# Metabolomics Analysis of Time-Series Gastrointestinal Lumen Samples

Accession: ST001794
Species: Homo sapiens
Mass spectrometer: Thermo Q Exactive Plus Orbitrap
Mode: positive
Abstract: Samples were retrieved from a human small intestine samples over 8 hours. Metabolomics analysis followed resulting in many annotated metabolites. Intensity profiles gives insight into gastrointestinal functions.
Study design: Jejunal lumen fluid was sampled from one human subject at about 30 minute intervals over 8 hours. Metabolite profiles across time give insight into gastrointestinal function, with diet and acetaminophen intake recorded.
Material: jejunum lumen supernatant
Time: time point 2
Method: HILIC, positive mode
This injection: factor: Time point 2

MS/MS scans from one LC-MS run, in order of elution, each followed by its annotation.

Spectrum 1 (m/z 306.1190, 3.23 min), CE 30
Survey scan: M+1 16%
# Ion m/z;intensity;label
109.0287;100.0;C6H5O2+ loss of C6H15NO6
127.0393;39.0;C6H7O3+ loss of C6H13NO5
235.0607;14.8;C12H11O5+ loss of H9NO3
253.0719;14.3;C12H13O6+ loss of 2 H2O + NH3
271.0818;6.5;C12H15O7+ loss of H2O + NH3
81.0337;5.6;C5H5O+
-> Composition C12H20NO8+; not identified further. Estimated probability 1.00.

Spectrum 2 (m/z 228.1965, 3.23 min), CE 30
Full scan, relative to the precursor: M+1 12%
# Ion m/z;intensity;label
95.0857;100.0;C7H11+ loss of C6H15NO2
175.1486;67.4;C13H19+ loss of 2 H2O + NH3
109.1015;65.4;C8H13+ loss of C5H13NO2
83.0856;51.2;C6H11+ loss of C7H15NO2
81.0701;44.5;C6H9+ loss of C7H17NO2
193.1593;41.0;C13H21O+ loss of H2O + NH3
97.1016;40.1;C7H13+ loss of C6H13NO2
67.0545;26.9;C5H7+ loss of C8H19NO2
69.0700;21.3;C5H9+ loss of C8H17NO2
141.0008;18.9;
228.1965;18.5;precursor
119.0854;18.2;C9H11+ loss of C4H15NO2
133.1011;17.6;C10H13+ loss of C3H13NO2
151.1485;15.0;C11H19+ loss of C2H7NO2
55.0545;13.4;C4H7+ loss of C9H19NO2
137.0960;13.2;
97.0645;12.9;C6H9O+ loss of C7H17NO
211.1704;11.8;C13H23O2+ loss of NH3
-> Composition C13H26NO2+; not identified further. Likely class: Fatty Acyls. Estimated probability 1.00.

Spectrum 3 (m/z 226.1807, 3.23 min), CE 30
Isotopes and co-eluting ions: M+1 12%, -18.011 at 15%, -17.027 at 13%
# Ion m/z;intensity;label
173.1329;100.0;C13H17+ loss of 2 H2O + NH3
81.0701;84.4;C6H9+ loss of C7H15NO2
226.1809;81.4;precursor
95.0858;77.8;C7H11+ loss of C6H13NO2
107.0857;50.4;C8H11+ loss of C5H13NO2
163.1486;43.7;C12H19+ loss of CH5NO2
209.1545;34.4;C13H21O2+ loss of NH3
180.1749;33.8;C12H22N+ loss of CH2O2
131.0856;32.7;C10H11+ loss of C3H13NO2
67.0544;29.6;C5H7+ loss of C8H17NO2
121.1016;26.3;C9H13+ loss of C4H11NO2
191.1437;25.5;C13H19O+ loss of H2O + NH3
93.0701;24.7;C7H9+ loss of C6H15NO2
149.1329;22.5;C11H17+ loss of C2H7NO2
83.0856;21.4;C6H11+ loss of C7H13NO2
147.1167;21.4;C11H15+ loss of C2H9NO2
97.0647;13.5;C6H9O+ loss of C7H15NO
181.1716;10.5;
-> Composition C13H24NO2+; not identified further. Estimated probability 1.00.

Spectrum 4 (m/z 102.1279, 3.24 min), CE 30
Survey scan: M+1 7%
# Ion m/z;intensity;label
102.1279;100.0;precursor
60.0811;40.1;C3H10N+ loss of C3H6
74.0965;10.5;C4H12N+ loss of C2H4
58.0654;4.3;C3H8N+ loss of C3H8
72.0809;1.9;C4H10N+ loss of C2H6
74.0602;1.9;
-> Composition C6H16N+; not identified further. Estimated probability 1.00.

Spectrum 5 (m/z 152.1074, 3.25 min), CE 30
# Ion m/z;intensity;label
81.0337;100.0;C5H5O+ loss of C4H9N
152.1077;22.5;precursor
70.0654;5.0;C4H8N+ loss of C5H6O
-> Composition C9H14NO+; not identified further. Estimated probability 1.00.

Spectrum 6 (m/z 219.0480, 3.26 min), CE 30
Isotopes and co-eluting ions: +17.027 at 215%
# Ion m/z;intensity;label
219.0481;100.0;precursor
141.0008;97.7;C6H5O2S+ loss of C6H6
95.0493;71.5;C6H7O+ loss of C6H4OS
105.0447;21.3;
53.0390;19.3;C4H5+ loss of C8H6O2S
-> Likely formula C12H10O2S ([M+H]+, ion C12H11O2S+). Estimated probability 1.00.
Chance of each structure for C12H10O2S [M+H]+: 45% Diphenylsulfone, O=S(=O)(c1ccccc1)c1ccccc1; 55% not listed

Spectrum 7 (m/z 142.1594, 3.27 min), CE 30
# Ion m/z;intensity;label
86.0965;100.0;C5H12N+ loss of C4H8
96.0527;61.4;
118.9998;12.0;
89.8898;10.2;
-> Composition C9H20N+; not identified further. Estimated probability 1.00.

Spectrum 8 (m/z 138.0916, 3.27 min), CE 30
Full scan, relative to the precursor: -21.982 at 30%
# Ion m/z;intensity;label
138.0917;100.0;precursor
110.0607;5.4;C6H8NO+ loss of C2H4
109.0526;3.5;C6H7NO+•
92.0497;3.5;C6H6N+ loss of C2H6O
-> Likely formula C8H11NO ([M+H]+, ion C8H12NO+). Estimated probability 0.96.
Chance of each structure for C8H11NO [M+H]+: 17% p-phenetidine, CCOc1ccc(N)cc1; 7% o-phenetidine, CCOc1ccccc1N; 76% not listed

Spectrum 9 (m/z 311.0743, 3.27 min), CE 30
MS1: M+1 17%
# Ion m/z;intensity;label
311.0746;100.0;precursor
293.0641;6.6;C12H14NaO7+ loss of H2O
221.0427;4.3;C9H10NaO5+ loss of C3H6O3
149.0214;1.5;C6H6NaO3+ loss of C6H10O5
304.1877;0.9;
61.0732;0.8;
246.2262;0.8;
248.7839;0.8;
81.8727;0.8;
-> Likely formula C12H16O8 ([M+Na]+, ion C12H16NaO8+). Estimated probability 0.96.

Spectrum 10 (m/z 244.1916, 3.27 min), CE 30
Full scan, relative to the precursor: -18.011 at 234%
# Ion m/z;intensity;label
226.1807;100.0;C13H24NO2+ loss of H2O
163.1486;43.9;C12H19+ loss of CH7NO3
181.1593;34.0;C12H21O+ loss of CH5NO2
83.0855;31.0;C6H11+ loss of C7H15NO3
97.1015;16.2;C7H13+ loss of C6H13NO3
81.0700;15.6;C6H9+ loss of C7H17NO3
95.0858;12.0;C7H11+ loss of C6H15NO3
199.9475;11.9;
121.1014;11.6;C9H13+ loss of C4H13NO3
69.0701;10.9;C5H9+ loss of C8H17NO3
199.9287;10.7;
180.1758;9.8;C12H22N+ loss of CH2O2 + H2O
111.0815;8.3;C7H11O+ loss of C6H15NO2
-> Likely formula C13H25NO3 ([M+H]+, ion C13H26NO3+). Estimated probability 0.96.
Chance of each structure for C13H25NO3 [M+H]+: 16% 12-formamidododecanoic acid, O=CNCCCCCCCCCCCC(=O)O; 9% N-Undecanoylglycine, CCCCCCCCCCC(=O)NCC(=O)O; 3% 13-amino-13-oxotridecanoic acid, NC(=O)CCCCCCCCCCCC(=O)O (in silico); 72% not listed

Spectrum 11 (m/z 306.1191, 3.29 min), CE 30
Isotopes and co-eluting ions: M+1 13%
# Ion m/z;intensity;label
109.0287;100.0;C6H5O2+ loss of C6H15NO6
127.0392;38.9;C6H7O3+ loss of C6H13NO5
235.0605;17.5;C12H11O5+ loss of H9NO3
253.0712;16.1;C12H13O6+ loss of 2 H2O + NH3
271.0823;8.0;C12H15O7+ loss of H2O + NH3
81.0335;6.5;C5H5O+
207.0658;4.4;C11H11O4+ loss of CH9NO4
97.0285;4.2;C5H5O2+
-> Composition C12H20NO8+; not identified further. Estimated probability 1.00.

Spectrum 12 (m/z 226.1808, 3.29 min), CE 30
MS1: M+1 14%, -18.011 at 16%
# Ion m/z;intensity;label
81.0701;100.0;C6H9+ loss of C7H15NO2
173.1326;98.0;C13H17+ loss of 2 H2O + NH3
95.0858;91.0;C7H11+ loss of C6H13NO2
226.1804;83.3;precursor
107.0859;65.3;C8H11+ loss of C5H13NO2
163.1491;44.1;C12H19+ loss of CH5NO2
180.1755;41.1;C12H22N+ loss of CH2O2
131.0855;38.6;C10H11+ loss of C3H13NO2
67.0543;32.6;C5H7+ loss of C8H17NO2
191.1435;31.4;C13H19O+ loss of H2O + NH3
209.1538;30.3;C13H21O2+ loss of NH3
83.0855;28.6;C6H11+ loss of C7H13NO2
121.1015;27.8;C9H13+ loss of C4H11NO2
93.0697;26.7;C7H9+ loss of C6H15NO2
149.1325;25.0;C11H17+ loss of C2H7NO2
69.0699;22.0;C5H9+ loss of C8H15NO2
97.1012;21.9;C7H13+ loss of C6H11NO2
109.1006;21.0;C8H13+ loss of C5H11NO2
-> Composition C13H24NO2+; not identified further. Estimated probability 1.00.

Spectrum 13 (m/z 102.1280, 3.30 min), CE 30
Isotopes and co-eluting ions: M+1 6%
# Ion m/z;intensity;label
102.1280;100.0;precursor
60.0811;34.0;C3H10N+ loss of C3H6
74.0967;11.5;C4H12N+ loss of C2H4
58.0656;6.4;C3H8N+ loss of C3H8
74.0603;1.8;
72.0810;1.8;C4H10N+ loss of C2H6
-> Composition C6H16N+; not identified further. Likely class: Organonitrogen compounds. Estimated probability 1.00.

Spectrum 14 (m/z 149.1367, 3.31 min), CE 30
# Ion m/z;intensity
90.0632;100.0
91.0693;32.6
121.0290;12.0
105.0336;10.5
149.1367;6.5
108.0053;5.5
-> Not annotated.

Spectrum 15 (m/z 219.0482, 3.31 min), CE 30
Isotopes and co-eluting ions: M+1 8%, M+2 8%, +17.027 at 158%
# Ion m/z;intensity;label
219.0480;100.0;precursor
141.0009;98.8;C6H5O2S+ loss of C6H6
95.0494;61.3;C6H7O+ loss of C6H4OS
53.0390;20.8;C4H5+ loss of C8H6O2S
105.0451;20.5;
89.0598;4.4;
-> Likely formula C12H10O2S ([M+H]+, ion C12H11O2S+). Likely class: Benzene and substituted derivatives. Estimated probability 1.00.
Chance of each structure for C12H10O2S [M+H]+: 45% Diphenylsulfone, O=S(=O)(c1ccccc1)c1ccccc1; 55% not listed

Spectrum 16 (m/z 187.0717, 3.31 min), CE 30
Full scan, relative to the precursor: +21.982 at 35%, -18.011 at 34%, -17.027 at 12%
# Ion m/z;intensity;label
127.0393;100.0;C6H7O3+ loss of CH4N2O
115.0391;34.1;C5H7O3+ loss of C2H4N2O
170.0450;30.6;C7H8NO4+ loss of NH3
61.0399;16.2;
169.0609;14.0;C7H9N2O3+ loss of H2O
152.0350;9.6;C7H6NO3+ loss of H2O + NH3
88.0216;9.2;
109.0287;4.3;C6H5O2+ loss of CH6N2O2
-> Likely formula C7H10N2O4 ([M+H]+, ion C7H11N2O4+). Estimated probability 0.71.

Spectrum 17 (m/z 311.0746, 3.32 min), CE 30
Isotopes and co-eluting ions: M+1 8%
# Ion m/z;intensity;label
311.0745;100.0;precursor
293.0644;5.2;C12H14NaO7+ loss of H2O
221.0423;4.1;C9H10NaO5+ loss of C3H6O3
238.9557;1.2;
304.1762;0.9;
241.9713;0.9;
-> Composition C12H16NaO8+; not identified further. Estimated probability 0.98.

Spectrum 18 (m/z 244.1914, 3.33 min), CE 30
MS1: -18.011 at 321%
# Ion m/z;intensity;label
226.1814;100.0;C13H24NO2+ loss of H2O
163.1483;34.4;C12H19+ loss of CH7NO3
97.1009;18.3;C7H13+ loss of C6H13NO3
181.1588;13.8;C12H21O+ loss of CH5NO2
244.1906;13.0;precursor
83.0857;12.1;C6H11+ loss of C7H15NO3
81.0700;11.6;C6H9+ loss of C7H17NO3
180.1752;10.5;C12H22N+ loss of CH2O2 + H2O
111.0803;10.1;C7H11O+ loss of C6H15NO2
95.0855;9.9;C7H11+ loss of C6H15NO3
170.0297;9.3;
-> Likely formula C13H25NO3 ([M+H]+, ion C13H26NO3+). Estimated probability 0.96.
Chance of each structure for C13H25NO3 [M+H]+: 16% 12-formamidododecanoic acid, O=CNCCCCCCCCCCCC(=O)O; 9% N-Undecanoylglycine, CCCCCCCCCCC(=O)NCC(=O)O; 3% 13-amino-13-oxotridecanoic acid, NC(=O)CCCCCCCCCCCC(=O)O (in silico); 72% not listed

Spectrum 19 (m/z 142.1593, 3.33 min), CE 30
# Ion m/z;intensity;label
86.0967;100.0;C5H12N+ loss of C4H8
96.0526;59.6;
78.9640;13.1;
54.0424;11.9;
-> Composition C9H20N+; not identified further. Estimated probability 1.00.

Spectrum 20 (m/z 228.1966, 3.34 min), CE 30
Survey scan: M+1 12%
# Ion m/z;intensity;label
95.0857;100.0;C7H11+ loss of C6H15NO2
175.1488;73.5;C13H19+ loss of 2 H2O + NH3
109.1015;73.4;C8H13+ loss of C5H13NO2
83.0856;56.6;C6H11+ loss of C7H15NO2
81.0702;46.7;C6H9+ loss of C7H17NO2
193.1598;41.5;C13H21O+ loss of H2O + NH3
97.1014;35.7;C7H13+ loss of C6H13NO2
67.0545;35.7;C5H7+ loss of C8H19NO2
69.0702;30.1;C5H9+ loss of C8H17NO2
141.0010;27.9;
211.1696;19.4;C13H23O2+ loss of NH3
55.0547;19.3;C4H7+ loss of C9H19NO2
133.1016;18.6;C10H13+ loss of C3H13NO2
228.1968;17.3;precursor
147.1175;16.6;C11H15+ loss of C2H11NO2
93.0699;15.0;C7H9+ loss of C6H17NO2
71.0494;9.9;C4H7O+ loss of C9H19NO
111.0808;9.8;C7H11O+ loss of C6H15NO
-> Composition C13H26NO2+; not identified further. Estimated probability 1.00.

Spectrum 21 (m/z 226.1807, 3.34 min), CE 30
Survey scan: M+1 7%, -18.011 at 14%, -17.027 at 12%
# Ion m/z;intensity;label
81.0700;100.0;C6H9+ loss of C7H15NO2
226.1806;94.9;precursor
173.1331;84.3;C13H17+ loss of 2 H2O + NH3
95.0857;74.2;C7H11+ loss of C6H13NO2
107.0858;62.2;C8H11+ loss of C5H13NO2
163.1484;53.9;C12H19+ loss of CH5NO2
67.0545;36.4;C5H7+ loss of C8H17NO2
121.1012;31.9;C9H13+ loss of C4H11NO2
131.0860;31.3;C10H11+ loss of C3H13NO2
209.1541;29.7;C13H21O2+ loss of NH3
180.1747;29.4;C12H22N+ loss of CH2O2
93.0700;28.8;C7H9+ loss of C6H15NO2
83.0856;27.7;C6H11+ loss of C7H13NO2
149.1328;25.4;C11H17+ loss of C2H7NO2
191.1435;24.5;C13H19O+ loss of H2O + NH3
111.0807;11.8;C7H11O+ loss of C6H13NO
97.0649;11.1;C6H9O+ loss of C7H15NO
97.1009;10.2;C7H13+ loss of C6H11NO2
-> Composition C13H24NO2+; not identified further. Estimated probability 1.00.

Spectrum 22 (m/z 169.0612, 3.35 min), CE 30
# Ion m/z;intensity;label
152.0346;100.0;C7H6NO3+ loss of NH3
126.0552;95.3;C6H8NO2+ loss of HNCO
70.0652;38.8;C4H8N+ loss of C3HNO3
99.0442;22.7;C5H7O2+ loss of C2H2N2O
109.0648;18.8;
109.0287;18.6;C6H5O2+ loss of CH4N2O
84.0443;11.8;C4H6NO+ loss of C3H3NO2
98.0601;8.6;C5H8NO+ loss of C2HNO2
111.0449;6.9;C6H7O2+ loss of CH2N2O
108.0445;6.7;C6H6NO+ loss of CH3NO2
169.0611;6.4;precursor
81.0699;5.5;C6H9+ loss of CN2O3
124.0392;5.4;C6H6NO2+ loss of CH3NO
95.0855;5.0;
81.0335;4.8;C5H5O+ loss of C2H4N2O2
-> Likely formula C7H8N2O3 ([M+H]+, ion C7H9N2O3+). Estimated probability 0.92.

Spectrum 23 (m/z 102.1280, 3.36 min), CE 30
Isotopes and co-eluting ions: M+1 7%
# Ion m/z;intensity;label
102.1280;100.0;precursor
60.0811;38.3;C3H10N+ loss of C3H6
74.0964;10.7;C4H12N+ loss of C2H4
58.0655;6.3;C3H8N+ loss of C3H8
74.0602;2.4;
-> Composition C6H16N+; not identified further. Likely class: Organonitrogen compounds. Estimated probability 1.00.

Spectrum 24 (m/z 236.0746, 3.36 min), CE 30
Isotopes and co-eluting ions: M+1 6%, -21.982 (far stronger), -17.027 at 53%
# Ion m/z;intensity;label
219.0482;100.0;C12H11O2S+ loss of NH3
141.0010;20.3;C6H5O2S+ from *S(=O)(=O)c1ccccc1
95.0488;8.0;C6H7O+ loss of C6H7NOS
189.8462;5.8;
109.0294;5.8;C6H5O2+ loss of C6H9NS
120.0895;5.6;
50.0366;5.3;
100.9955;5.1;
69.9685;4.6;
-> Diphenylsulfone, O=S(=O)(c1ccccc1)c1ccccc1; C12H10O2S, [M+NH4]+. No standard was run. Estimated probability 0.94.
Chance of each structure for C12H10O2S [M+NH4]+: 94% Diphenylsulfone, O=S(=O)(c1ccccc1)c1ccccc1; 6% not listed

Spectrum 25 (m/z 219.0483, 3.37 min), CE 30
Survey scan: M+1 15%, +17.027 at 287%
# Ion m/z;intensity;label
219.0481;100.0;precursor
141.0008;93.4;C6H5O2S+ loss of C6H6
95.0494;62.2;C6H7O+ loss of C6H4OS
105.0450;21.1;
53.0390;16.4;C4H5+ loss of C8H6O2S
89.0597;7.2;
77.0389;4.4;C6H5+ loss of C6H6O2S
-> Likely formula C12H10O2S ([M+H]+, ion C12H11O2S+). Likely class: Benzene and substituted derivatives. Estimated probability 1.00.
Chance of each structure for C12H10O2S [M+H]+: 45% Diphenylsulfone, O=S(=O)(c1ccccc1)c1ccccc1; 55% not listed

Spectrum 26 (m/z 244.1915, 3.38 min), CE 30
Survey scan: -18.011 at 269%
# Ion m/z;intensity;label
226.1810;100.0;C13H24NO2+ loss of H2O
181.1585;48.8;C12H21O+ loss of CH5NO2
163.1484;33.8;C12H19+ loss of CH7NO3
83.0855;33.4;C6H11+ loss of C7H15NO3
97.1013;17.6;C7H13+ loss of C6H13NO3
81.0700;17.3;C6H9+ loss of C7H17NO3
180.1741;13.6;
95.0856;12.3;C7H11+ loss of C6H15NO3
199.9465;12.0;
69.0700;10.4;C5H9+ loss of C8H17NO3
97.0651;10.1;C6H9O+ loss of C7H17NO2
58.9522;8.7;
194.0406;8.0;
186.8627;8.0;
-> Likely formula C13H25NO3 ([M+H]+, ion C13H26NO3+). Estimated probability 0.95.
Chance of each structure for C13H25NO3 [M+H]+: 16% 12-formamidododecanoic acid, O=CNCCCCCCCCCCCC(=O)O; 9% N-Undecanoylglycine, CCCCCCCCCCC(=O)NCC(=O)O; 3% 13-amino-13-oxotridecanoic acid, NC(=O)CCCCCCCCCCCC(=O)O (in silico); 72% not listed

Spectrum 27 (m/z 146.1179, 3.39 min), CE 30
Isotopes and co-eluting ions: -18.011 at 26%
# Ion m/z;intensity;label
87.0444;100.0;C4H7O2+ loss of C3H9N
86.0965;14.9;C5H12N+ loss of C2H4O2
146.1185;10.3;precursor
143.1564;10.0;
-> Composition C7H16NO2+; not identified further. Estimated probability 1.00.

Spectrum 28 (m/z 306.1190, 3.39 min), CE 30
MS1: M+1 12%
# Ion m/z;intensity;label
109.0287;100.0;C6H5O2+ loss of C6H15NO6
127.0392;39.6;C6H7O3+ loss of C6H13NO5
253.0716;16.2;C12H13O6+ loss of 2 H2O + NH3
235.0606;15.2;C12H11O5+ loss of H9NO3
271.0822;6.9;C12H15O7+ loss of H2O + NH3
197.1989;4.3;
81.0337;4.1;C5H5O+
97.0287;4.0;C5H5O2+
-> Composition C12H20NO8+; not identified further. Estimated probability 1.00.

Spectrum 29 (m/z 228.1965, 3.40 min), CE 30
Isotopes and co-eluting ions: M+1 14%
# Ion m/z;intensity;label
95.0857;100.0;C7H11+ loss of C6H15NO2
175.1487;70.7;C13H19+ loss of 2 H2O + NH3
109.1013;66.1;C8H13+ loss of C5H13NO2
83.0858;54.3;C6H11+ loss of C7H15NO2
193.1592;41.6;C13H21O+ loss of H2O + NH3
81.0701;39.7;C6H9+ loss of C7H17NO2
97.1016;33.1;C7H13+ loss of C6H13NO2
67.0546;20.9;C5H7+ loss of C8H19NO2
141.0011;20.0;
55.0547;18.1;C4H7+ loss of C9H19NO2
133.1015;16.5;C10H13+ loss of C3H13NO2
228.1973;16.4;precursor
69.0703;15.5;C5H9+ loss of C8H17NO2
111.0808;13.2;C7H11O+ loss of C6H15NO
119.0857;8.5;C9H11+ loss of C4H15NO2
211.1704;7.6;C13H23O2+ loss of NH3
147.1169;7.4;C11H15+ loss of C2H11NO2
151.1479;7.3;C11H19+ loss of C2H7NO2
-> Composition C13H26NO2+; not identified further. Estimated probability 1.00.
